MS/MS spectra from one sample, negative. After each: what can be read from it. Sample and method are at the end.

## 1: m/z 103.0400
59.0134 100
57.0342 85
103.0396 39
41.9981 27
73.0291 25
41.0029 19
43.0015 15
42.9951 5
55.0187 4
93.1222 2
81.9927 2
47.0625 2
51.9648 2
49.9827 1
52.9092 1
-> The ion is C4H7O3-. Estimated probability 1.00. Observed at 367 s. Collision energy 35.
Peak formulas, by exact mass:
41.0029: C2HO- loss of C2H6O2
57.0342: C3H5O- loss of CH2O2
59.0134: C2H3O2- loss of C2H4O
73.0291: C3H5O2- loss of CH2O
103.0396: C4H7O3- (precursor)

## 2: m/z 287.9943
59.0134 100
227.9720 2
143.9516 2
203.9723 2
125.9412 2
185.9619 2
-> No confident match or formula. Observed at 367 s. Collision energy 35.

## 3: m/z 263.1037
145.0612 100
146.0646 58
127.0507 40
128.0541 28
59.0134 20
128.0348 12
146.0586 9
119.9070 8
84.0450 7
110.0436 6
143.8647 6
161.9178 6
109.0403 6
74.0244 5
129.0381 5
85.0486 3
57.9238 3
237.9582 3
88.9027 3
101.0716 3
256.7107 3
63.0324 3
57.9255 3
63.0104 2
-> Phenylacetylglutamine, NC(=O)CCC(NC(=O)Cc1ccccc1)C(=O)O or a close isomer (C13H16N2O4, [M-H]-). Class: Carboxylic acids and derivatives. Estimated probability 0.90. Observed at 367 s. Collision energy 35.
Peak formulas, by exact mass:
59.0134: C2H3O2-
74.0244: C2H4NO2-
84.0450: C4H6NO-
109.0403: C5H5N2O-
127.0507: C5H7N2O2-
128.0348: C5H6NO3-
145.0612: C5H9N2O3-
Ranked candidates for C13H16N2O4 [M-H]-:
0.44 Phenylacetylglutamine, NC(=O)CCC(NC(=O)Cc1ccccc1)C(=O)O
0.56 something else

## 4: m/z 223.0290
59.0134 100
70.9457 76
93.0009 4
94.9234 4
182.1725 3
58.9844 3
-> No confident match or formula. Observed at 369 s. Collision energy 35.

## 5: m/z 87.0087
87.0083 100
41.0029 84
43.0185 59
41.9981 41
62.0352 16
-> The ion is C3H3O3-. Estimated probability 1.00. Observed at 369 s. Collision energy 35.
Peak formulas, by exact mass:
41.0029: C2HO- loss of CH2O2
43.0185: C2H3O- loss of CO2
87.0083: C3H3O3- (precursor)

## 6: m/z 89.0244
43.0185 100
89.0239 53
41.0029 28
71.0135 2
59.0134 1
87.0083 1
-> The ion is C3H5O3-. Estimated probability 1.00. Observed at 370 s. Collision energy 35.
Peak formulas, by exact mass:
41.0029: C2HO- loss of CH4O2
43.0185: C2H3O- loss of CH2O2
89.0239: C3H5O3- (precursor)

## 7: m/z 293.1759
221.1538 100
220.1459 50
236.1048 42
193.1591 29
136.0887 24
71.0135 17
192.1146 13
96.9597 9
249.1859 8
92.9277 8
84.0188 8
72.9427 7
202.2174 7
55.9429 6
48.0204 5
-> The ion is C17H25O4-. Class: Prenol lipids. Estimated probability 1.00. Observed at 370 s. Collision energy 35.
Peak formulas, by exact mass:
71.0135: C3H3O2-
136.0887: C9H12O-•
192.1146: C12H16O2-•
193.1591: C13H21O-
220.1459: C14H20O2-•
221.1538: C14H21O2- loss of C3H4O2
236.1048: C13H16O4-•

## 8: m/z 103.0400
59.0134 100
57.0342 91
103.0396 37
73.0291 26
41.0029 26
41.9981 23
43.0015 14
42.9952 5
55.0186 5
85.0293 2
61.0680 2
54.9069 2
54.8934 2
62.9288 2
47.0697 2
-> The ion is C4H7O3-. Estimated probability 1.00. Observed at 372 s. Collision energy 35.
Peak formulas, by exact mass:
41.0029: C2HO- loss of C2H6O2
55.0186: C3H3O- loss of CH4O2
57.0342: C3H5O- loss of CH2O2
59.0134: C2H3O2- loss of C2H4O
73.0291: C3H5O2- loss of CH2O
103.0396: C4H7O3- (precursor)

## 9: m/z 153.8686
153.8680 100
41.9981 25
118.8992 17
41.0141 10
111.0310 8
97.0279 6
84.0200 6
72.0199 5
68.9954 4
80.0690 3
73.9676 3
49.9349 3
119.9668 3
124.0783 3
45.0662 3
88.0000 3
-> No confident match or formula. Observed at 372 s. Collision energy 35.

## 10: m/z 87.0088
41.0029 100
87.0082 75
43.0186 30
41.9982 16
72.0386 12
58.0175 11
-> The ion is C3H3O3-. Estimated probability 1.00. Observed at 374 s. Collision energy 35.
Peak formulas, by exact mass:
41.0029: C2HO- loss of CH2O2
43.0186: C2H3O- loss of CO2
87.0082: C3H3O3- (precursor)

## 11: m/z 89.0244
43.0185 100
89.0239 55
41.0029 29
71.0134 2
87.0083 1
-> The ion is C3H5O3-. Estimated probability 1.00. Observed at 374 s. Collision energy 35.
Peak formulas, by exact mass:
41.0029: C2HO- loss of CH4O2
43.0185: C2H3O- loss of CH2O2
89.0239: C3H5O3- (precursor)

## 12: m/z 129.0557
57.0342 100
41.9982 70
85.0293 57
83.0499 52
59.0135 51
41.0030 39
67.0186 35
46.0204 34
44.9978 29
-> The ion is C6H9O3-. Estimated probability 1.00. Observed at 375 s. Collision energy 35.
Peak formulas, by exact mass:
41.0030: C2HO- loss of C4H8O2
44.9978: CHO2- loss of C5H8O
57.0342: C3H5O- loss of C3H4O2
59.0135: C2H3O2- loss of C4H6O
67.0186: C4H3O- loss of C2H6O2
83.0499: C5H7O- loss of CH2O2
85.0293: C4H5O2- loss of C2H4O

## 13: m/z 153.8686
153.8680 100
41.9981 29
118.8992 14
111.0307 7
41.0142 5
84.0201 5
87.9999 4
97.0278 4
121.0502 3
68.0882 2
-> No confident match or formula. Observed at 377 s. Collision energy 35.

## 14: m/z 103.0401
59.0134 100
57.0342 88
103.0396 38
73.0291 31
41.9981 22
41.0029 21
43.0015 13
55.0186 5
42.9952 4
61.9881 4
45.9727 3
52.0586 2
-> The ion is C4H7O3-. Estimated probability 1.00. Observed at 377 s. Collision energy 35.
Peak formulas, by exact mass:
41.0029: C2HO- loss of C2H6O2
55.0186: C3H3O- loss of CH4O2
57.0342: C3H5O- loss of CH2O2
59.0134: C2H3O2- loss of C2H4O
73.0291: C3H5O2- loss of CH2O
103.0396: C4H7O3- (precursor)

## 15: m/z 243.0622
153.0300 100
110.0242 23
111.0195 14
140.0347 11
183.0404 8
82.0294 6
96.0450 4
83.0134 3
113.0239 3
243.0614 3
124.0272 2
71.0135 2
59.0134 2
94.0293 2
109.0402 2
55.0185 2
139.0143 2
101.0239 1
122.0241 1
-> Putatively Pseudouridine (C9H12N2O6, [M-H]-): OCC1OC(c2cnc(O)nc2O)C(O)C1O. (Nucleosides, nucleotides, and analogues / Nucleoside and nucleotide analogues). Observed at 378 s. Collision energy 35.
Peak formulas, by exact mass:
55.0185: C3H3O-
59.0134: C2H3O2-
71.0135: C3H3O2-
82.0294: C4H4NO-
83.0134: C4H3O2-
96.0450: C5H6NO-
101.0239: C4H5O3-
109.0402: C5H5N2O-
110.0242: C5H4NO2-
111.0195: C4H3N2O2- (piece *c1cnc(O)nc1O)
122.0241: C6H4NO2-
139.0143: C5H3N2O3-
140.0347: C6H6NO3-
153.0300: C6H5N2O3- loss of C3H6O3
183.0404: C7H7N2O4- loss of C2H4O2
243.0614: C9H11N2O6- (precursor)

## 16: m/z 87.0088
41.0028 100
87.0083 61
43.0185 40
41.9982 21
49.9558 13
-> The ion is C3H3O3-. Estimated probability 1.00. Observed at 379 s. Collision energy 35.
Peak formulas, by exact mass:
41.0028: C2HO- loss of CH2O2
43.0185: C2H3O- loss of CO2
87.0083: C3H3O3- (precursor)

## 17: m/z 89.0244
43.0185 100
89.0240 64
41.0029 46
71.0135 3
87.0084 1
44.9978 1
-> The ion is C3H5O3-. Estimated probability 1.00. Observed at 379 s. Collision energy 35.
Peak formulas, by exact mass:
41.0029: C2HO- loss of CH4O2
43.0185: C2H3O- loss of CH2O2
89.0240: C3H5O3- (precursor)

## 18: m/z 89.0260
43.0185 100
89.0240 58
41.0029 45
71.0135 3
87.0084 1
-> The ion is C3H5O3-. Estimated probability 0.92. Observed at 380 s. Collision energy 35.
Peak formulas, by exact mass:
41.0029: C2HO- loss of CH4O2
43.0185: C2H3O- loss of CH2O2
89.0240: C3H5O3- (precursor)

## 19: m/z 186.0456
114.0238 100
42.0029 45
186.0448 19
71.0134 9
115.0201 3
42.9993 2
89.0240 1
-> Unassigned. Observed at 381 s. Collision energy 35.

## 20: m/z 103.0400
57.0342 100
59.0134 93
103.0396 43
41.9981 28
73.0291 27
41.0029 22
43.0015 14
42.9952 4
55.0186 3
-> The ion is C4H7O3-. Estimated probability 1.00. Observed at 382 s. Collision energy 35.
Peak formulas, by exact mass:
41.0029: C2HO- loss of C2H6O2
57.0342: C3H5O- loss of CH2O2
59.0134: C2H3O2- loss of C2H4O
73.0291: C3H5O2- loss of CH2O
103.0396: C4H7O3- (precursor)

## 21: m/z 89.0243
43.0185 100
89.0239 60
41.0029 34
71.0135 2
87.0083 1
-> The ion is C3H5O3-. Estimated probability 1.00. Observed at 384 s. Collision energy 35.
Peak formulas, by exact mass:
41.0029: C2HO- loss of CH4O2
43.0185: C2H3O- loss of CH2O2
89.0239: C3H5O3- (precursor)

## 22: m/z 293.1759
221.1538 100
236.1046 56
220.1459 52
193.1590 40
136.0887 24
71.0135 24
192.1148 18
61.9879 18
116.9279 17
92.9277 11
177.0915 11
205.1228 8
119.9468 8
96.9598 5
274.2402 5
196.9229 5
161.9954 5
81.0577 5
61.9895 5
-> The ion is C17H25O4-. Class: Prenol lipids. Estimated probability 1.00. Observed at 384 s. Collision energy 35.
Peak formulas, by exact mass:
71.0135: C3H3O2-
136.0887: C9H12O-•
177.0915: C11H13O2-
192.1148: C12H16O2-•
193.1590: C13H21O-
205.1228: C13H17O2- loss of C4H8O2
220.1459: C14H20O2-•
221.1538: C14H21O2- loss of C3H4O2
236.1046: C13H16O4-•

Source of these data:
Source: Homo sapiens
Mass spectrometer: Thermo Orbitrap Fusion Lumos Tribrid
Preparation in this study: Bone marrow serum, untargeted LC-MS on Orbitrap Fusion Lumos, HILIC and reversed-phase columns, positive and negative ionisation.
Treatment: CD19 CAR T cell therapy
Material: bone marrow serum
Time: day 28 after CAR T infusion
Clinical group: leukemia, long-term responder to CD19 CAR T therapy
Method: HILIC negative
Dataset: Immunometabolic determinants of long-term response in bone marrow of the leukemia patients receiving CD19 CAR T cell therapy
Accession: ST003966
